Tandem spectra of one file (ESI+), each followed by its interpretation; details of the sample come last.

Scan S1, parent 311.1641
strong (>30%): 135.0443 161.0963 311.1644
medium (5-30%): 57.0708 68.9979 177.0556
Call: Avobenzone, C20H22O3, [M+H]+, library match (level 2). SMILES COc1ccc(C(=O)CC(=O)c2ccc(C(C)(C)C)cc2)cc1. Observed at 13.8 min.
Assigned peaks: m/z 57.0708 C4H9+ from *C(C)(C)C; m/z 68.9979 C3HO2+; m/z 135.0443 C8H7O2+ methylenedioxybenzyl or methoxybenzoyl; m/z 161.0963 C11H13O+ from *C(=O)c1ccc(C(C)(C)C)cc1; m/z 177.0556 C10H9O3+ from *C(=O)CC(=O)c1ccc(OC)cc1; m/z 311.1644 precursor

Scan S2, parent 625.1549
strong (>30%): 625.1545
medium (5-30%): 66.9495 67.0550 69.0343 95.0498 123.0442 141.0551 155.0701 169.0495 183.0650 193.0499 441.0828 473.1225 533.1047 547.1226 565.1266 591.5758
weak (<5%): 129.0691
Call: Likely formula C31H28O14 ([M+H]+, ion C31H29O14+). Confidence 0.95. Observed at 9.2 min.
Assigned peaks: m/z 67.0550 C5H7+; m/z 69.0343 C4H5O+; m/z 95.0498 C6H7O+; m/z 123.0442 C7H7O2+; m/z 141.0551 C7H9O3+; m/z 155.0701 C8H11O3+; m/z 169.0495 C8H9O4+; m/z 193.0499 C10H9O4+; m/z 441.0828 C22H17O10+; m/z 625.1545 precursor
Candidates for C31H28O14 [M+H]+, with the chance of each: COC(=O)C12Oc3ccc(-c4ccc5c(c4O)C(=O)C4(O)C6CC(C)C(O)C4(O5)C(=O)O6)c(O)c3C(=O)C1C(=O)CC(C)C2O, p=0.30; Ergoxanthin, COC(=O)C1(C2OC(=O)CC2C)CC(=O)c2c(ccc(-c3ccc4c(c3O)C(=O)C3(O)C5CC(C)C(O)C3(O4)C(=O)O5)c2O)O1, p=0.07; none of these, p=0.63

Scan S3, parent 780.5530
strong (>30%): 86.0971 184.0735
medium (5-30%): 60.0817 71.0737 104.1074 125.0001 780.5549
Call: Fragments are those of a phosphatidylcholine. Mass fits PC 36:5, C44H78NO8P, as [M+H]+. Only the total of carbons and double bonds is known. Observed at 13.3 min.
Assigned peaks: m/z 60.0817 C3H10N+; m/z 86.0971 C5H12N+; m/z 104.1074 C5H14NO+; m/z 125.0001 C2H6O4P+; m/z 184.0735 C5H15NO4P+; m/z 780.5549 precursor

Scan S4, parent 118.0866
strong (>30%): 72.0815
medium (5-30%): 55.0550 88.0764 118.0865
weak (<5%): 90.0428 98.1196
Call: Composition C5H12NO2+; not identified further. Confidence 1.00. Observed at 7.6 min.
Assigned peaks: m/z 55.0550 C4H7+; m/z 72.0815 C4H10N+; m/z 88.0764 C4H10NO+; m/z 118.0865 precursor

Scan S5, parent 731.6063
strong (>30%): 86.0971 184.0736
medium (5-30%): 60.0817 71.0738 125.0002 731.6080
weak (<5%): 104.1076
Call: Lipid: SM 36:1;O2 (C41H83N2O6P, [M+H]+). Only the total of carbons and double bonds is known. Observed at 12.6 min.
Assigned peaks: m/z 60.0817 C3H10N+; m/z 86.0971 C5H12N+; m/z 104.1076 C5H14NO+; m/z 125.0002 C2H6O4P+; m/z 184.0736 C5H15NO4P+; m/z 731.6080 precursor

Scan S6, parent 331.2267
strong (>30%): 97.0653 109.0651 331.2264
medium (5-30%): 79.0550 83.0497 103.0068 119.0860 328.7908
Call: Formula C21H30O3, ion [M+H]+. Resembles 21-hydroxyprogesterone64-85-7 (CC12CCC(=O)C=C1CCC1C2CCC2(C)C(C(=O)CO)CCC12) but not peak for peak; possibly an isomer. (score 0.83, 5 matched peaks). Observed at 8.0 min.
Assigned peaks: m/z 79.0550 C6H7+; m/z 83.0497 C5H7O+; m/z 97.0653 C6H9O+; m/z 109.0651 C7H9O+; m/z 119.0860 C9H11+; m/z 331.2264 precursor

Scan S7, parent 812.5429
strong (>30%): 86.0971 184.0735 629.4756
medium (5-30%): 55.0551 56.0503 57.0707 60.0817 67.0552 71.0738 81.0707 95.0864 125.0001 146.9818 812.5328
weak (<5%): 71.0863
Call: Composition C44H79NO10P+; not identified further. Likely class: Glycerophospholipids. Confidence 0.97. Observed at 13.9 min.
Assigned peaks: m/z 55.0551 C4H7+; m/z 56.0503 C3H6N+; m/z 57.0707 C4H9+; m/z 60.0817 C3H10N+; m/z 67.0552 C5H7+; m/z 71.0863 C5H11+; m/z 81.0707 C6H9+; m/z 86.0971 C5H12N+; m/z 95.0864 C7H11+; m/z 125.0001 C2H6O4P+; m/z 184.0735 C5H15NO4P+

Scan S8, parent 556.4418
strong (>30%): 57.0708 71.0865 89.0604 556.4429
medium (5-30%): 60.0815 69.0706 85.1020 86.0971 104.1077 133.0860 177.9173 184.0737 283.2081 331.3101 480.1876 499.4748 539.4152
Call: Composition C28H62NO9+; not identified further. Confidence 0.99. Observed at 12.9 min.
Assigned peaks: m/z 57.0708 C4H9+; m/z 69.0706 C5H9+; m/z 71.0865 C5H11+; m/z 85.1020 C6H13+; m/z 89.0604 C4H9O2+; m/z 133.0860 C6H13O3+; m/z 184.0737 C9H12O4+•; m/z 556.4429 precursor

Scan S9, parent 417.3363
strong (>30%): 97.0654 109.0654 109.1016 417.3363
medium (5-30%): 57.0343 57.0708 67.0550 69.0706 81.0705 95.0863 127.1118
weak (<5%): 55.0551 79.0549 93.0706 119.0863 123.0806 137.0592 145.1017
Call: Likely formula C27H44O3 ([M+H]+, ion C27H45O3+). Confidence 0.94. Observed at 13.7 min.
Assigned peaks: m/z 55.0551 C4H7+; m/z 57.0343 C3H5O+; m/z 57.0708 C4H9+; m/z 67.0550 C5H7+; m/z 69.0706 C5H9+; m/z 79.0549 C6H7+; m/z 81.0705 C6H9+; m/z 93.0706 C7H9+; m/z 95.0863 C7H11+; m/z 97.0654 C6H9O+; m/z 109.0654 C7H9O+; m/z 109.1016 C8H13+; m/z 119.0863 C9H11+; m/z 123.0806 C8H11O+; m/z 127.1118 C8H15O+; m/z 145.1017 C11H13+; m/z 417.3363 precursor
Candidates for C27H44O3 [M+H]+, with the chance of each: 20,22-Dihydroxycholest-4-en-3-one, CC(C)CCC(O)C(C)(O)C1CCC2C3CCC4=CC(=O)CCC4(C)C3CCC21C, p=0.31; CC(C(O)CCC(C)(C)O)C1CCC2C3CCC4=CC(=O)CCC4(C)C3CCC12C, p=0.09; CC(C)CC(O)CC(C)(O)C1CCC2C3CCC4=CC(=O)CCC4(C)C3CCC21C, p=0.08; stachsterol, CC(C)(O)CCCC(C)(O)C1CCC2C3CCC4=CC(=O)CCC4(C)C3CCC21C, p=0.04; none of these, p=0.48

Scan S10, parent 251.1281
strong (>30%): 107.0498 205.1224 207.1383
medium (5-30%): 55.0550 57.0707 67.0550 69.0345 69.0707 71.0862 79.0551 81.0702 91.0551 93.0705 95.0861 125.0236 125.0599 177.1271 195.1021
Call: Composition C14H19O4+; not identified further. Confidence 0.99. Observed at 7.9 min.
Assigned peaks: m/z 55.0550 C4H7+; m/z 57.0707 C4H9+; m/z 67.0550 C5H7+; m/z 69.0345 C4H5O+; m/z 69.0707 C5H9+; m/z 71.0862 C5H11+; m/z 79.0551 C6H7+; m/z 81.0702 C6H9+; m/z 91.0551 C7H7+; m/z 93.0705 C7H9+; m/z 95.0861 C7H11+; m/z 107.0498 C7H7O+; m/z 125.0236 C6H5O3+; m/z 125.0599 C7H9O2+; m/z 195.1021 C11H15O3+; m/z 205.1224 C13H17O2+; m/z 207.1383 C13H19O2+

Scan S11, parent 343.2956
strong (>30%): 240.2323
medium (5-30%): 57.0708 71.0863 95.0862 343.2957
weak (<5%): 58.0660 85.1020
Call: Composition C19H39N2O3+; not identified further. Confidence 1.00. Observed at 7.2 min.
Assigned peaks: m/z 57.0708 C4H9+; m/z 58.0660 C3H8N+; m/z 71.0863 C5H11+; m/z 85.1020 C6H13+; m/z 95.0862 C7H11+; m/z 240.2323 C15H30NO+; m/z 343.2957 precursor

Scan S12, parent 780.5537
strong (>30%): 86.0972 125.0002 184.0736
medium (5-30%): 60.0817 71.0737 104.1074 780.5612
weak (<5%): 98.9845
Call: Composition C44H79NO8P+; not identified further. Likely class: Glycerophospholipids. Confidence 1.00. Observed at 12.5 min.
Assigned peaks: m/z 60.0817 C3H10N+; m/z 86.0972 C5H12N+; m/z 98.9845 H4O4P+; m/z 104.1074 C5H14NO+; m/z 125.0002 C2H6O4P+; m/z 184.0736 C5H15NO4P+; m/z 780.5612 precursor

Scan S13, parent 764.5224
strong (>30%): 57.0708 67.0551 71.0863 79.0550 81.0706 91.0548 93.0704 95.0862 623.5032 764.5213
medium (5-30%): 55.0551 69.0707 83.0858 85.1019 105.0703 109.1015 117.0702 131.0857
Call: Fragments are those of a phosphatidylethanolamine. Mass fits PE 38:6, C43H74NO8P, as [M+H]+. Observed at 15.5 min.
Assigned peaks: m/z 55.0551 C4H7+; m/z 57.0708 C4H9+; m/z 67.0551 C5H7+; m/z 69.0707 C5H9+; m/z 71.0863 C5H11+; m/z 79.0550 C6H7+; m/z 81.0706 C6H9+; m/z 83.0858 C6H11+; m/z 85.1019 C6H13+; m/z 91.0548 C7H7+; m/z 93.0704 C7H9+; m/z 95.0862 C7H11+; m/z 105.0703 C8H9+; m/z 109.1015 C8H13+; m/z 117.0702 C9H9+; m/z 131.0857 C10H11+; m/z 764.5213 precursor

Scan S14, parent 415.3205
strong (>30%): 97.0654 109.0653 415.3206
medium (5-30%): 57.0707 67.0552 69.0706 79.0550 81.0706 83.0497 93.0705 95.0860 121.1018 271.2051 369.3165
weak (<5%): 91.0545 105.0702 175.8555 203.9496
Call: Composition C27H43O3+; not identified further. Confidence 1.00. Observed at 13.9 min.
Assigned peaks: m/z 57.0707 C4H9+; m/z 67.0552 C5H7+; m/z 69.0706 C5H9+; m/z 79.0550 C6H7+; m/z 81.0706 C6H9+; m/z 83.0497 C5H7O+; m/z 91.0545 C7H7+; m/z 93.0705 C7H9+; m/z 95.0860 C7H11+; m/z 97.0654 C6H9O+; m/z 105.0702 C8H9+; m/z 109.0653 C7H9O+; m/z 121.1018 C9H13+; m/z 369.3165 C26H41O+; m/z 415.3206 precursor

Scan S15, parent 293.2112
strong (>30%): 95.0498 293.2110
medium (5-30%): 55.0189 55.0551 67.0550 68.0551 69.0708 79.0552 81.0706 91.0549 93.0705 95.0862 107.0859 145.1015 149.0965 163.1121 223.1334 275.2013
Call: Composition C18H29O3+; not identified further. Confidence 0.99. Observed at 12.8 min.
Assigned peaks: m/z 55.0189 C3H3O+; m/z 55.0551 C4H7+; m/z 67.0550 C5H7+; m/z 69.0708 C5H9+; m/z 79.0552 C6H7+; m/z 81.0706 C6H9+; m/z 91.0549 C7H7+; m/z 93.0705 C7H9+; m/z 95.0498 C6H7O+; m/z 95.0862 C7H11+; m/z 107.0859 C8H11+; m/z 145.1015 C11H13+; m/z 149.0965 C10H13O+; m/z 163.1121 C11H15O+; m/z 223.1334 C13H19O3+; m/z 275.2013 C18H27O2+; m/z 293.2110 precursor

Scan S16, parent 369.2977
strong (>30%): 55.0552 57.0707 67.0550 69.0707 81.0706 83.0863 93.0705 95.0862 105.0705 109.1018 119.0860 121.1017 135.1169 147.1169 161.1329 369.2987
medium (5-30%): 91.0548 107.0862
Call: Likely formula C20H42O4 ([M+Na]+, ion C20H42NaO4+). This ion alone may not settle the call. Confidence 0.85. Observed at 14.3 min.
Assigned peaks: m/z 55.0552 C4H7+; m/z 57.0707 C4H9+; m/z 67.0550 C5H7+; m/z 69.0707 C5H9+; m/z 81.0706 C6H9+; m/z 83.0863 C6H11+; m/z 91.0548 C7H7+; m/z 93.0705 C7H9+; m/z 95.0862 C7H11+; m/z 105.0705 C8H9+; m/z 107.0862 C8H11+; m/z 109.1018 C8H13+; m/z 119.0860 C9H11+; m/z 121.1017 C9H13+; m/z 135.1169 C10H15+; m/z 147.1169 C11H15+; m/z 161.1329 C12H17+; m/z 369.2987 precursor

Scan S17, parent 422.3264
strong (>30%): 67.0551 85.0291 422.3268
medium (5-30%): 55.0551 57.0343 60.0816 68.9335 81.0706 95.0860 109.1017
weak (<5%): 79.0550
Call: Composition C25H44NO4+; not identified further. Confidence 1.00. Observed at 8.7 min.
Assigned peaks: m/z 55.0551 C4H7+; m/z 57.0343 C3H5O+; m/z 60.0816 C3H10N+; m/z 67.0551 C5H7+; m/z 79.0550 C6H7+; m/z 81.0706 C6H9+; m/z 85.0291 C4H5O2+; m/z 95.0860 C7H11+; m/z 109.1017 C8H13+; m/z 422.3268 precursor

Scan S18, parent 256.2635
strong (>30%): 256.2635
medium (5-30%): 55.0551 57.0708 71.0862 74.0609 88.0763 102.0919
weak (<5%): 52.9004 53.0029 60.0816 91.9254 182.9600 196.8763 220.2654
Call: Likely formula C16H33NO ([M+H]+, ion C16H34NO+). Confidence 0.98. Observed at 14.1 min.
Assigned peaks: m/z 55.0551 C4H7+; m/z 57.0708 C4H9+; m/z 60.0816 C3H10N+; m/z 71.0862 C5H11+; m/z 74.0609 C3H8NO+; m/z 88.0763 C4H10NO+; m/z 102.0919 C5H12NO+; m/z 256.2635 precursor
Candidates for C16H33NO [M+H]+, with the chance of each: Palmitamide, CCCCCCCCCCCCCCCC(N)=O, p=0.44; none of these, p=0.56

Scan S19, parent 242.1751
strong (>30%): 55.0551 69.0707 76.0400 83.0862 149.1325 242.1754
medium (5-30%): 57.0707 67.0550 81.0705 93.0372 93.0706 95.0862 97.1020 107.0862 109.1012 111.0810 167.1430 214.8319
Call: Composition C13H24NO3+; not identified further. Confidence 1.00. Observed at 7.8 min.
Assigned peaks: m/z 55.0551 C4H7+; m/z 57.0707 C4H9+; m/z 67.0550 C5H7+; m/z 69.0707 C5H9+; m/z 76.0400 C2H6NO2+; m/z 81.0705 C6H9+; m/z 83.0862 C6H11+; m/z 93.0706 C7H9+; m/z 95.0862 C7H11+; m/z 97.1020 C7H13+; m/z 107.0862 C8H11+; m/z 109.1012 C8H13+; m/z 111.0810 C7H11O+; m/z 149.1325 C11H17+; m/z 167.1430 C11H19O+; m/z 242.1754 precursor

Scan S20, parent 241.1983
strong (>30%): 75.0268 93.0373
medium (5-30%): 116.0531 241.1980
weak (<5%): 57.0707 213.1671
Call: No confident match or formula. Observed at 9.1 min.

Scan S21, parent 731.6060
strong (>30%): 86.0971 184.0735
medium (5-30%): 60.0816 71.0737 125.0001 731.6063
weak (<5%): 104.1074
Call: SM 36:1;O2, C41H83N2O6P, [M+H]+; sphingomyelin by its class-specific fragments. Observed at 13.4 min.
Assigned peaks: m/z 60.0816 C3H10N+; m/z 86.0971 C5H12N+; m/z 104.1074 C5H14NO+; m/z 125.0001 C2H6O4P+; m/z 184.0735 C5H15NO4P+; m/z 731.6063 precursor

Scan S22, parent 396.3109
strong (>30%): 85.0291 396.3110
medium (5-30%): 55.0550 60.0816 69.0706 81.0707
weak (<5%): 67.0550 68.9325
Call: Composition C23H42NO4+; not identified further. Confidence 1.00. Observed at 8.3 min.
Assigned peaks: m/z 55.0550 C4H7+; m/z 60.0816 C3H10N+; m/z 67.0550 C5H7+; m/z 69.0706 C5H9+; m/z 81.0707 C6H9+; m/z 85.0291 C4H5O2+; m/z 396.3110 precursor

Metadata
Species: Mus musculus
Acquired on: Q Exactive
Preparation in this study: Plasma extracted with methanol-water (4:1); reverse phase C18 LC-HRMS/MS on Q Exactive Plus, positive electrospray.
This injection: extract: methanol-water (4:1); strain: C57Bl/6j; method: C18 positive, Q Exactive Plus; health: healthy; material: blood plasma; treatment: antibiotics
Project: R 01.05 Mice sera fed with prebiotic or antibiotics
Tags: C57Bl/6, Mice, plasma
